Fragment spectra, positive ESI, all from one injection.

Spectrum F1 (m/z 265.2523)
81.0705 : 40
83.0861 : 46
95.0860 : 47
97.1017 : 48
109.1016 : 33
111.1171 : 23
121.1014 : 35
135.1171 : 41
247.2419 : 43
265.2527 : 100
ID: Composition C18H33O+; not identified further. Eluted at 11.2 min.
Peak assignments: 81.0705: C6H9+ | 83.0861: C6H11+ | 95.0860: C7H11+ | 97.1017: C7H13+ | 109.1016: C8H13+ | 111.1171: C8H15+ | 135.1171: C10H15+ | 247.2419: C18H31+ | 265.2527: C18H33O+ precursor

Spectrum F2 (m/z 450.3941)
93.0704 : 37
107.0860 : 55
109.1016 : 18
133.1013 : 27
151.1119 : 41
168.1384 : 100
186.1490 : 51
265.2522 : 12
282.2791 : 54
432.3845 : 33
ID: Ion C28H52NO3+, likely [M+H]+ of C28H51NO3; structure open. Eluted at 11.2 min.
Peak assignments: 93.0704: C7H9+ | 107.0860: C8H11+ | 109.1016: C8H13+ | 133.1013: C10H13+ | 151.1119: C10H15O+ | 168.1384: C10H18NO+ | 186.1490: C10H20NO2+ | 282.2791: C18H36NO+ | 432.3845: C28H50NO2+

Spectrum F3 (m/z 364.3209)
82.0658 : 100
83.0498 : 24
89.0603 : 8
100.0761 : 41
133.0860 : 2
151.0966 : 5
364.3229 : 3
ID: Composition C23H42NO2+; not identified further. Eluted at 11.2 min.
Peak assignments: 82.0658: C5H8N+ | 83.0498: C5H7O+ | 100.0761: C5H10NO+ | 364.3229: C23H42NO2+ precursor

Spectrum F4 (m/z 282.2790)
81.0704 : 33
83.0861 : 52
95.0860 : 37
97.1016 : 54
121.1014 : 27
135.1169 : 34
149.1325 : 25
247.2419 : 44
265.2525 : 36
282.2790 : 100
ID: Composition C18H36NO+; not identified further. Eluted at 11.2 min.
Peak assignments: 81.0704: C6H9+ | 83.0861: C6H11+ | 95.0860: C7H11+ | 97.1016: C7H13+ | 135.1169: C10H15+ | 149.1325: C11H17+ | 247.2419: C18H31+ | 265.2525: C18H33O+ | 282.2790: C18H36NO+ precursor

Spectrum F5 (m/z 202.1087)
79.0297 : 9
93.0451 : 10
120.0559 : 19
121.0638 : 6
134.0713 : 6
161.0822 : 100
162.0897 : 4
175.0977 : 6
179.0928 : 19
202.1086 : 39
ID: Composition C10H12N5+; not identified further. Eluted at 11.2 min.
Peak assignments: 79.0297: C4H3N2+ | 93.0451: C5H5N2+ | 120.0559: C6H6N3+ | 134.0713: C7H8N3+ | 161.0822: C8H9N4+ | 175.0977: C9H11N4+ | 202.1086: C10H12N5+ precursor

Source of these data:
Source given for the study: environmental samples
MS platform: Q Exactive
Preparation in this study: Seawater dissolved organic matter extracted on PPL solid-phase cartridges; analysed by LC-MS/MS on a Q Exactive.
Study design: Coastal seawater dissolved organic matter extracted by solid phase (PPL) from Hawaii sites was profiled by non-targeted LC-MS/MS. Samples come from two surveys (SMART and MBHUI) with blanks and QC runs.
Extract: PPL solid phase extraction
Material: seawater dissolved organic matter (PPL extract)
Setting: coastal survey (MBHUI)
Dataset: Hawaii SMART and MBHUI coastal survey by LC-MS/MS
Keywords: DOM, Hawaii, Non-targeted LC-MS/MS
